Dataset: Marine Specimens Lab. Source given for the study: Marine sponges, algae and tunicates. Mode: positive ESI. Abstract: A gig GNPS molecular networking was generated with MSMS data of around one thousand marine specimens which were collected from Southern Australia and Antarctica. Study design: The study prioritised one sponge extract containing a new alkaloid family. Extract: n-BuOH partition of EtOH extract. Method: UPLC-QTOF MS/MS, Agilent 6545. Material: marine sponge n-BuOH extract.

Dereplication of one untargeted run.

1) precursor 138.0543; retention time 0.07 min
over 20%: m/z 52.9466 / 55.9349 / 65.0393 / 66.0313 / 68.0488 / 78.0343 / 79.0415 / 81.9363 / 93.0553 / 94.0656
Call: Composition C7H8NO2+; not identified further. Likely class: Pyridines and derivatives.
Annotated peaks: 65.0393 = C5H5+ loss of C2H3NO2 | 68.0488 = C4H6N+ loss of C3H2O2 | 78.0343 = C5H4N+ loss of C2H4O2 | 94.0656 = C6H8N+ loss of CO2

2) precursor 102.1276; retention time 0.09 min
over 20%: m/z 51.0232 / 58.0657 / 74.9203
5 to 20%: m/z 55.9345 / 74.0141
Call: Likely formula C6H15N ([M+H]+, ion C6H16N+). Likely class: Organonitrogen compounds.
Structure candidates for C6H15N [M+H]+, most likely first: Triethylamine, CCN(CC)CC: 0.37 | 1,3-Dimethylbutylamine, CC(C)CC(C)N: 0.10 | Dipropylamine, CCCNCCC: 0.10 | N,N-dimethylbutylamine, CCCCN(C)C: 0.09 | not listed: 0.34
Annotated peaks: 58.0657 = C3H8N+ loss of C3H8

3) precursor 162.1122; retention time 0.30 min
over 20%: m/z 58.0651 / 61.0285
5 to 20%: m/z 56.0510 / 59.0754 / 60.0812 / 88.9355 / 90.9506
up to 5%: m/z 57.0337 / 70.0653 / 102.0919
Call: Composition C7H16NO3+; not identified further.
Structure candidates for C7H16NO3 [M]+, most likely first: C[N+](C)(C)CC(=O)OCCO (in silico): 0.14 | (2-hydroxy-3-methoxy-3-oxopropyl)-trimethylazanium, COC(=O)C(O)C[N+](C)(C)C: 0.10 | not listed: 0.76
Annotated peaks: 58.0651 = C3H8N+ loss of C4H8O3 | 60.0812 = C3H10N+ loss of C4H6O3 | 61.0285 = C2H5O2+ loss of C5H11NO | 70.0653 = C4H8N+ loss of C3H8O3

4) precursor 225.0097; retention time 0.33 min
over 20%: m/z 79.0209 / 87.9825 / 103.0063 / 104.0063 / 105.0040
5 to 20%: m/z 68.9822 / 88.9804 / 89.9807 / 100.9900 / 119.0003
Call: Unassigned.

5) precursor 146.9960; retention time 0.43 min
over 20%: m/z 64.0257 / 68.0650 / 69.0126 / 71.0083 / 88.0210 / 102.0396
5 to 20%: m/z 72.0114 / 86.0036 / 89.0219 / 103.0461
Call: No annotation.

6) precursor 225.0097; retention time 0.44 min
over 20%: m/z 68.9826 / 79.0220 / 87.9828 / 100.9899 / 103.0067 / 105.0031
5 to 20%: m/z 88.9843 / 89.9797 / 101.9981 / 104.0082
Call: Unknown.

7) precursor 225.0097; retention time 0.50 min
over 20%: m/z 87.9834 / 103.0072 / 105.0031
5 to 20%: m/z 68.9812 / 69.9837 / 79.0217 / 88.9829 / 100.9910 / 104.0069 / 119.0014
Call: Not annotated.

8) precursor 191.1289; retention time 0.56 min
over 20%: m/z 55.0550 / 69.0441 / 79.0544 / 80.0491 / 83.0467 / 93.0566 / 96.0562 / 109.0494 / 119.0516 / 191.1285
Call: The ion is best explained as C10H15N4+.
Annotated peaks: 55.0550 = C4H7+ loss of C6H8N4 | 69.0441 = C3H5N2+ loss of C7H10N2 | 79.0544 = C6H7+ loss of C4H8N4 | 80.0491 = C5H6N+ loss of C5H9N3 | 96.0562 = C4H6N3+ loss of C6H9N | 109.0494 = C4H5N4+ loss of C6H10 | 191.1285 = C10H15N4+ (precursor)

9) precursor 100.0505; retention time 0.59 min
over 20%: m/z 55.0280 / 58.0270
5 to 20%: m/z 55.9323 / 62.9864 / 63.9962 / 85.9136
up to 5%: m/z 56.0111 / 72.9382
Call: Likely formula C3H5N3O ([M+H]+, ion C3H6N3O+).
Structure candidates for C3H5N3O [M+H]+, most likely first: 5-amino-1H-imidazol-4-ol, Nc1[nH]cnc1O: 0.23 | 2-amino-1,4-dihydroimidazol-5-one, NC1=NC(=O)CN1: 0.10 | not listed: 0.67
Annotated peaks: 55.0280 = C2H3N2+ loss of CH3NO

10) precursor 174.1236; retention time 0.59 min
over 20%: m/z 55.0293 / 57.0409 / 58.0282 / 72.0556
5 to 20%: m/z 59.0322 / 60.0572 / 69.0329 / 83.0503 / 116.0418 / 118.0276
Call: Likely formula C7H15N3O2 ([M+H]+, ion C7H16N3O2+).
Structure candidates for C7H15N3O2 [M+H]+, most likely first: butyl 2-(diaminomethylideneamino)acetate, CCCCOC(=O)CN=C(N)N: 0.30 | tert-butyl 2-(diaminomethylideneamino)acetate, CC(C)(C)OC(=O)CN=C(N)N: 0.29 | not listed: 0.41
Annotated peaks: 55.0293 = C2H3N2+ loss of C5H13NO2 | 58.0282 = C2H4NO+ loss of C5H12N2O | 69.0329 = C4H5O+ loss of C3H11N3O | 83.0503 = C5H7O+ loss of C2H9N3O

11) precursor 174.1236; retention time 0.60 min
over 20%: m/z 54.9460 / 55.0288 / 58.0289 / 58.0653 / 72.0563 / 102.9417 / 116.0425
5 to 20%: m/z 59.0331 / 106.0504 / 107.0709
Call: Likely formula C7H15N3O2 ([M+H]+, ion C7H16N3O2+).
Structure candidates for C7H15N3O2 [M+H]+, most likely first: butyl 2-(diaminomethylideneamino)acetate, CCCCOC(=O)CN=C(N)N: 0.30 | tert-butyl 2-(diaminomethylideneamino)acetate, CC(C)(C)OC(=O)CN=C(N)N: 0.29 | not listed: 0.41
Annotated peaks: 55.0288 = C2H3N2+ loss of C5H13NO2 | 58.0289 = C2H4NO+ loss of C5H12N2O | 58.0653 = C3H8N+ loss of C4H8N2O2

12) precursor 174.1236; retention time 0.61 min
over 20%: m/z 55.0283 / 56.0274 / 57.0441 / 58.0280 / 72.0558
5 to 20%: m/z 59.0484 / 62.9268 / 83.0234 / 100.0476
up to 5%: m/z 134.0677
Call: Likely formula C7H15N3O2 ([M+H]+, ion C7H16N3O2+).
Structure candidates for C7H15N3O2 [M+H]+, most likely first: butyl 2-(diaminomethylideneamino)acetate, CCCCOC(=O)CN=C(N)N: 0.30 | tert-butyl 2-(diaminomethylideneamino)acetate, CC(C)(C)OC(=O)CN=C(N)N: 0.29 | not listed: 0.41
Annotated peaks: 55.0283 = C2H3N2+ loss of C5H13NO2 | 57.0441 = C2H5N2+ loss of C5H11NO2 | 58.0280 = C2H4NO+ loss of C5H12N2O | 59.0484 = C3H7O+ loss of C4H9N3O | 83.0234 = C3H3N2O+ loss of C4H13NO

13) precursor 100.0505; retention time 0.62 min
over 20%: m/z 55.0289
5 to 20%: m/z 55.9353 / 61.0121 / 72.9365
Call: Likely formula C3H5N3O ([M+H]+, ion C3H6N3O+).
Structure candidates for C3H5N3O [M+H]+, most likely first: 5-amino-1H-imidazol-4-ol, Nc1[nH]cnc1O: 0.23 | 2-amino-1,4-dihydroimidazol-5-one, NC1=NC(=O)CN1: 0.10 | not listed: 0.67
Annotated peaks: 55.0289 = C2H3N2+ loss of CH3NO

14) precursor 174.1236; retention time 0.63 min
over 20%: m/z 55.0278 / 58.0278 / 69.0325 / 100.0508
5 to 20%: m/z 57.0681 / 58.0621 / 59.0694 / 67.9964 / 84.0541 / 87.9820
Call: Likely formula C7H15N3O2 ([M+H]+, ion C7H16N3O2+).
Structure candidates for C7H15N3O2 [M+H]+, most likely first: butyl 2-(diaminomethylideneamino)acetate, CCCCOC(=O)CN=C(N)N: 0.30 | tert-butyl 2-(diaminomethylideneamino)acetate, CC(C)(C)OC(=O)CN=C(N)N: 0.29 | not listed: 0.41
Annotated peaks: 55.0278 = C2H3N2+ loss of C5H13NO2 | 58.0278 = C2H4NO+ loss of C5H12N2O | 69.0325 = C4H5O+ loss of C3H11N3O | 84.0541 = C3H6N3+ loss of C4H10O2 | 100.0508 = C3H6N3O+ loss of C4H10O

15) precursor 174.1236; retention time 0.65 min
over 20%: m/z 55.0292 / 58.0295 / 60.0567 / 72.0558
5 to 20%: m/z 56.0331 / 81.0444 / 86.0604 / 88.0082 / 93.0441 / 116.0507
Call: Likely formula C7H15N3O2 ([M+H]+, ion C7H16N3O2+).
Structure candidates for C7H15N3O2 [M+H]+, most likely first: butyl 2-(diaminomethylideneamino)acetate, CCCCOC(=O)CN=C(N)N: 0.30 | tert-butyl 2-(diaminomethylideneamino)acetate, CC(C)(C)OC(=O)CN=C(N)N: 0.29 | not listed: 0.41
Annotated peaks: 55.0292 = C2H3N2+ loss of C5H13NO2 | 58.0295 = C2H4NO+ loss of C5H12N2O | 81.0444 = C4H5N2+ loss of C3H11NO2 | 86.0604 = C4H8NO+ loss of C3H8N2O | 93.0441 = C5H5N2+ loss of C2H11NO2

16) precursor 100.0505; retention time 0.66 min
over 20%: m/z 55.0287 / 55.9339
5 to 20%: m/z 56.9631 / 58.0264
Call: Likely formula C3H5N3O ([M+H]+, ion C3H6N3O+).
Structure candidates for C3H5N3O [M+H]+, most likely first: 5-amino-1H-imidazol-4-ol, Nc1[nH]cnc1O: 0.23 | 2-amino-1,4-dihydroimidazol-5-one, NC1=NC(=O)CN1: 0.10 | not listed: 0.67
Annotated peaks: 55.0287 = C2H3N2+ loss of CH3NO

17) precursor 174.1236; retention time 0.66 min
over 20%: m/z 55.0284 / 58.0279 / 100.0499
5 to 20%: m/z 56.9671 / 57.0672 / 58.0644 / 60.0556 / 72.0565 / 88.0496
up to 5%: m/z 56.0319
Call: Likely formula C7H15N3O2 ([M+H]+, ion C7H16N3O2+).
Structure candidates for C7H15N3O2 [M+H]+, most likely first: butyl 2-(diaminomethylideneamino)acetate, CCCCOC(=O)CN=C(N)N: 0.30 | tert-butyl 2-(diaminomethylideneamino)acetate, CC(C)(C)OC(=O)CN=C(N)N: 0.29 | not listed: 0.41
Annotated peaks: 55.0284 = C2H3N2+ loss of C5H13NO2 | 58.0279 = C2H4NO+ loss of C5H12N2O | 58.0644 = C3H8N+ loss of C4H8N2O2 | 100.0499 = C3H6N3O+ loss of C4H10O

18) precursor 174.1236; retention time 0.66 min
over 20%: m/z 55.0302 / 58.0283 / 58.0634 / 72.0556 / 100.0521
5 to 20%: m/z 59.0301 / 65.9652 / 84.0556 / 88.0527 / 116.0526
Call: Likely formula C7H15N3O2 ([M+H]+, ion C7H16N3O2+).
Structure candidates for C7H15N3O2 [M+H]+, most likely first: butyl 2-(diaminomethylideneamino)acetate, CCCCOC(=O)CN=C(N)N: 0.30 | tert-butyl 2-(diaminomethylideneamino)acetate, CC(C)(C)OC(=O)CN=C(N)N: 0.29 | not listed: 0.41
Annotated peaks: 55.0302 = C2H3N2+ loss of C5H13NO2 | 58.0283 = C2H4NO+ loss of C5H12N2O | 84.0556 = C3H6N3+ loss of C4H10O2

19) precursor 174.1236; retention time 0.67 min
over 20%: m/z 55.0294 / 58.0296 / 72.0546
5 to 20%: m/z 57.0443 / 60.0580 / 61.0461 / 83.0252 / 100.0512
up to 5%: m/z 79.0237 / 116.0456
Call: Likely formula C7H15N3O2 ([M+H]+, ion C7H16N3O2+).
Structure candidates for C7H15N3O2 [M+H]+, most likely first: butyl 2-(diaminomethylideneamino)acetate, CCCCOC(=O)CN=C(N)N: 0.30 | tert-butyl 2-(diaminomethylideneamino)acetate, CC(C)(C)OC(=O)CN=C(N)N: 0.29 | not listed: 0.41
Annotated peaks: 55.0294 = C2H3N2+ loss of C5H13NO2 | 57.0443 = C2H5N2+ loss of C5H11NO2 | 58.0296 = C2H4NO+ loss of C5H12N2O | 83.0252 = C3H3N2O+ loss of C4H13NO | 100.0512 = C3H6N3O+ loss of C4H10O

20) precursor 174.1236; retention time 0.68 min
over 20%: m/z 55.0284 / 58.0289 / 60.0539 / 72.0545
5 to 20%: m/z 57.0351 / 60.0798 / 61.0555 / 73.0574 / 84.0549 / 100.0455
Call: Likely formula C7H15N3O2 ([M+H]+, ion C7H16N3O2+).
Structure candidates for C7H15N3O2 [M+H]+, most likely first: butyl 2-(diaminomethylideneamino)acetate, CCCCOC(=O)CN=C(N)N: 0.30 | tert-butyl 2-(diaminomethylideneamino)acetate, CC(C)(C)OC(=O)CN=C(N)N: 0.29 | not listed: 0.41
Annotated peaks: 55.0284 = C2H3N2+ loss of C5H13NO2 | 58.0289 = C2H4NO+ loss of C5H12N2O | 60.0798 = C3H10N+ loss of C4H6N2O2 | 84.0549 = C3H6N3+ loss of C4H10O2

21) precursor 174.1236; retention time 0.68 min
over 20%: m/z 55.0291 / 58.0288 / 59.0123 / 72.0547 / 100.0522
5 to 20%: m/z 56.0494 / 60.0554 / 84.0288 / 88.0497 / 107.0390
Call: Likely formula C7H15N3O2 ([M+H]+, ion C7H16N3O2+).
Structure candidates for C7H15N3O2 [M+H]+, most likely first: butyl 2-(diaminomethylideneamino)acetate, CCCCOC(=O)CN=C(N)N: 0.30 | tert-butyl 2-(diaminomethylideneamino)acetate, CC(C)(C)OC(=O)CN=C(N)N: 0.29 | not listed: 0.41
Annotated peaks: 55.0291 = C2H3N2+ loss of C5H13NO2 | 56.0494 = C3H6N+ loss of C4H10N2O2 | 58.0288 = C2H4NO+ loss of C5H12N2O | 59.0123 = C2H3O2+ loss of C5H13N3

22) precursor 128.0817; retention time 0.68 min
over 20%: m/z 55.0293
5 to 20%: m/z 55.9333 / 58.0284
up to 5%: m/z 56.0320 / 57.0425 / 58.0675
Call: Likely formula C5H9N3O ([M+H]+, ion C5H10N3O+).
Annotated peaks: 55.0293 = C2H3N2+ loss of C3H7NO | 58.0284 = C2H4NO+ loss of C3H6N2

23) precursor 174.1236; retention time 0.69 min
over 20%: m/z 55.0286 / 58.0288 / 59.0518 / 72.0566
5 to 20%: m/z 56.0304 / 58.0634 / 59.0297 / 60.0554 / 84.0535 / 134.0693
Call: Likely formula C7H15N3O2 ([M+H]+, ion C7H16N3O2+).
Structure candidates for C7H15N3O2 [M+H]+, most likely first: butyl 2-(diaminomethylideneamino)acetate, CCCCOC(=O)CN=C(N)N: 0.30 | tert-butyl 2-(diaminomethylideneamino)acetate, CC(C)(C)OC(=O)CN=C(N)N: 0.29 | not listed: 0.41
Annotated peaks: 55.0286 = C2H3N2+ loss of C5H13NO2 | 58.0288 = C2H4NO+ loss of C5H12N2O

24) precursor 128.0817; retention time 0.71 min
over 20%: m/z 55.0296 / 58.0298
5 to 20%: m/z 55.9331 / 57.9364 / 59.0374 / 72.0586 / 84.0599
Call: Likely formula C5H9N3O ([M+H]+, ion C5H10N3O+).
Annotated peaks: 55.0296 = C2H3N2+ loss of C3H7NO | 58.0298 = C2H4NO+ loss of C3H6N2

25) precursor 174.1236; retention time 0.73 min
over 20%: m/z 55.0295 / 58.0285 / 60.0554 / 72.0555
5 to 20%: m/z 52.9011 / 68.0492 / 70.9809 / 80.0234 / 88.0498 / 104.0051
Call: Likely formula C7H15N3O2 ([M+H]+, ion C7H16N3O2+).
Structure candidates for C7H15N3O2 [M+H]+, most likely first: butyl 2-(diaminomethylideneamino)acetate, CCCCOC(=O)CN=C(N)N: 0.30 | tert-butyl 2-(diaminomethylideneamino)acetate, CC(C)(C)OC(=O)CN=C(N)N: 0.29 | not listed: 0.41
Annotated peaks: 55.0295 = C2H3N2+ loss of C5H13NO2 | 58.0285 = C2H4NO+ loss of C5H12N2O | 68.0492 = C4H6N+ loss of C3H10N2O2 | 80.0234 = C3H2N3+ loss of C4H14O2

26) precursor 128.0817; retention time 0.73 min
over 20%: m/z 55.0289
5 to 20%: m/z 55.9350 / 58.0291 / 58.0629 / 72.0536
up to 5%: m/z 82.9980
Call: Likely formula C5H9N3O ([M+H]+, ion C5H10N3O+).
Structure candidates for C5H9N3O [M+H]+, most likely first: 2-amino-1-ethyl-4H-imidazol-5-one, CCN1C(=O)CN=C1N: 0.10 | 2-amino-3-ethyl-4H-imidazol-5-one, CCN1CC(=O)NC1=N: 0.04 | not listed: 0.86
Annotated peaks: 55.0289 = C2H3N2+ loss of C3H7NO | 58.0291 = C2H4NO+ loss of C3H6N2

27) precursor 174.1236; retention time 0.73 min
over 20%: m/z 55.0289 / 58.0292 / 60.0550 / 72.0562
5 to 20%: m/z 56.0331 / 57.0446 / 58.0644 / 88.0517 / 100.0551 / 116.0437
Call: Likely formula C7H15N3O2 ([M+H]+, ion C7H16N3O2+).
Structure candidates for C7H15N3O2 [M+H]+, most likely first: butyl 2-(diaminomethylideneamino)acetate, CCCCOC(=O)CN=C(N)N: 0.30 | tert-butyl 2-(diaminomethylideneamino)acetate, CC(C)(C)OC(=O)CN=C(N)N: 0.29 | not listed: 0.41
Annotated peaks: 55.0289 = C2H3N2+ loss of C5H13NO2 | 57.0446 = C2H5N2+ loss of C5H11NO2 | 58.0292 = C2H4NO+ loss of C5H12N2O | 58.0644 = C3H8N+ loss of C4H8N2O2

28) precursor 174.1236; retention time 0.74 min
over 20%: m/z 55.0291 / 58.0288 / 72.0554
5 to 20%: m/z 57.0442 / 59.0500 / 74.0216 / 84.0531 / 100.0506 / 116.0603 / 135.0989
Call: Likely formula C7H15N3O2 ([M+H]+, ion C7H16N3O2+).
Structure candidates for C7H15N3O2 [M+H]+, most likely first: butyl 2-(diaminomethylideneamino)acetate, CCCCOC(=O)CN=C(N)N: 0.30 | tert-butyl 2-(diaminomethylideneamino)acetate, CC(C)(C)OC(=O)CN=C(N)N: 0.29 | not listed: 0.41
Annotated peaks: 55.0291 = C2H3N2+ loss of C5H13NO2 | 57.0442 = C2H5N2+ loss of C5H11NO2 | 58.0288 = C2H4NO+ loss of C5H12N2O | 59.0500 = C3H7O+ loss of C4H9N3O | 100.0506 = C3H6N3O+ loss of C4H10O

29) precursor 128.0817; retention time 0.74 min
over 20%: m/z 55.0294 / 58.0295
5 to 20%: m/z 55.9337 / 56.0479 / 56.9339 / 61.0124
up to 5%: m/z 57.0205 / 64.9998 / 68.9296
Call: Likely formula C5H9N3O ([M+H]+, ion C5H10N3O+).
Annotated peaks: 55.0294 = C2H3N2+ loss of C3H7NO | 56.0479 = C3H6N+ loss of C2H4N2O | 58.0295 = C2H4NO+ loss of C3H6N2

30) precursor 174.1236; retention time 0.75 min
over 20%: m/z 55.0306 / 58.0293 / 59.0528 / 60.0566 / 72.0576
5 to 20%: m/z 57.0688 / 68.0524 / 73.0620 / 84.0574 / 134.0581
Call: Likely formula C7H15N3O2 ([M+H]+, ion C7H16N3O2+).
Structure candidates for C7H15N3O2 [M+H]+, most likely first: butyl 2-(diaminomethylideneamino)acetate, CCCCOC(=O)CN=C(N)N: 0.30 | tert-butyl 2-(diaminomethylideneamino)acetate, CC(C)(C)OC(=O)CN=C(N)N: 0.29 | not listed: 0.41
Annotated peaks: 57.0688 = C4H9+ loss of C3H7N3O2 | 58.0293 = C2H4NO+ loss of C5H12N2O

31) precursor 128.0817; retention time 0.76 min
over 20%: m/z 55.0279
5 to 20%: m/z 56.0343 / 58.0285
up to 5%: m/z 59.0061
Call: Likely formula C5H9N3O ([M+H]+, ion C5H10N3O+).
Annotated peaks: 55.0279 = C2H3N2+ loss of C3H7NO | 58.0285 = C2H4NO+ loss of C3H6N2

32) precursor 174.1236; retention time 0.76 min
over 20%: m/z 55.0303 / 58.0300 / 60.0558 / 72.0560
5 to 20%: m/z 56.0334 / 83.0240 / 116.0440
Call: Likely formula C7H15N3O2 ([M+H]+, ion C7H16N3O2+).
Structure candidates for C7H15N3O2 [M+H]+, most likely first: butyl 2-(diaminomethylideneamino)acetate, CCCCOC(=O)CN=C(N)N: 0.30 | tert-butyl 2-(diaminomethylideneamino)acetate, CC(C)(C)OC(=O)CN=C(N)N: 0.29 | not listed: 0.41
Annotated peaks: 55.0303 = C2H3N2+ loss of C5H13NO2 | 58.0300 = C2H4NO+ loss of C5H12N2O | 83.0240 = C3H3N2O+ loss of C4H13NO | 116.0440 = C3H6N3O2+ loss of C4H10

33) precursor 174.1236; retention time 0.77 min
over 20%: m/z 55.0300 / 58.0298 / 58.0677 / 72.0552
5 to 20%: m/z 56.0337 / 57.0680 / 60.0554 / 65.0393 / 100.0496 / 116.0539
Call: Likely formula C7H15N3O2 ([M+H]+, ion C7H16N3O2+).
Structure candidates for C7H15N3O2 [M+H]+, most likely first: butyl 2-(diaminomethylideneamino)acetate, CCCCOC(=O)CN=C(N)N: 0.30 | tert-butyl 2-(diaminomethylideneamino)acetate, CC(C)(C)OC(=O)CN=C(N)N: 0.29 | not listed: 0.41
Annotated peaks: 55.0300 = C2H3N2+ loss of C5H13NO2 | 58.0298 = C2H4NO+ loss of C5H12N2O | 65.0393 = C5H5+ loss of C2H11N3O2 | 100.0496 = C3H6N3O+ loss of C4H10O

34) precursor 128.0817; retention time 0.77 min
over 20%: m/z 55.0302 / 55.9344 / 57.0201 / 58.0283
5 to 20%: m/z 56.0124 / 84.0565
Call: Likely formula C5H9N3O ([M+H]+, ion C5H10N3O+).
Annotated peaks: 55.0302 = C2H3N2+ loss of C3H7NO | 56.0124 = C2H2NO+ loss of C3H8N2 | 58.0283 = C2H4NO+ loss of C3H6N2 | 84.0565 = C3H6N3+ loss of C2H4O

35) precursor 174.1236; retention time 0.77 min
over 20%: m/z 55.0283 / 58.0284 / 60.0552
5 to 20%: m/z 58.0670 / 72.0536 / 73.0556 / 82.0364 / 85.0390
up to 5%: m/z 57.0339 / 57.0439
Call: Likely formula C7H15N3O2 ([M+H]+, ion C7H16N3O2+).
Structure candidates for C7H15N3O2 [M+H]+, most likely first: butyl 2-(diaminomethylideneamino)acetate, CCCCOC(=O)CN=C(N)N: 0.30 | tert-butyl 2-(diaminomethylideneamino)acetate, CC(C)(C)OC(=O)CN=C(N)N: 0.29 | not listed: 0.41
Annotated peaks: 55.0283 = C2H3N2+ loss of C5H13NO2 | 57.0439 = C2H5N2+ loss of C5H11NO2 | 58.0284 = C2H4NO+ loss of C5H12N2O | 85.0390 = C3H5N2O+ loss of C4H11NO

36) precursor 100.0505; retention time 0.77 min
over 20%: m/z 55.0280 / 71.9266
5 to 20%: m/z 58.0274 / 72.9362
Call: Likely formula C3H5N3O ([M+H]+, ion C3H6N3O+).
Structure candidates for C3H5N3O [M+H]+, most likely first: 5-amino-1H-imidazol-4-ol, Nc1[nH]cnc1O: 0.23 | 2-amino-1,4-dihydroimidazol-5-one, NC1=NC(=O)CN1: 0.10 | not listed: 0.67
Annotated peaks: 55.0280 = C2H3N2+ loss of CH3NO | 58.0274 = C2H4NO+ loss of CH2N2

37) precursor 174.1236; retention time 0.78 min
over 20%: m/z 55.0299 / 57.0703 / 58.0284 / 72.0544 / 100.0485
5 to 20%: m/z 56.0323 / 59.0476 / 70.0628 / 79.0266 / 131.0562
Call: Likely formula C7H15N3O2 ([M+H]+, ion C7H16N3O2+).
Structure candidates for C7H15N3O2 [M+H]+, most likely first: butyl 2-(diaminomethylideneamino)acetate, CCCCOC(=O)CN=C(N)N: 0.30 | tert-butyl 2-(diaminomethylideneamino)acetate, CC(C)(C)OC(=O)CN=C(N)N: 0.29 | not listed: 0.41
Annotated peaks: 55.0299 = C2H3N2+ loss of C5H13NO2 | 57.0703 = C4H9+ loss of C3H7N3O2 | 58.0284 = C2H4NO+ loss of C5H12N2O

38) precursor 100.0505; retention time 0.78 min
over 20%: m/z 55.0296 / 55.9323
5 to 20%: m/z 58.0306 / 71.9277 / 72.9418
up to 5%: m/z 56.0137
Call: Likely formula C3H5N3O ([M+H]+, ion C3H6N3O+).
Structure candidates for C3H5N3O [M+H]+, most likely first: 5-amino-1H-imidazol-4-ol, Nc1[nH]cnc1O: 0.23 | 2-amino-1,4-dihydroimidazol-5-one, NC1=NC(=O)CN1: 0.10 | not listed: 0.67
Annotated peaks: 55.0296 = C2H3N2+ loss of CH3NO
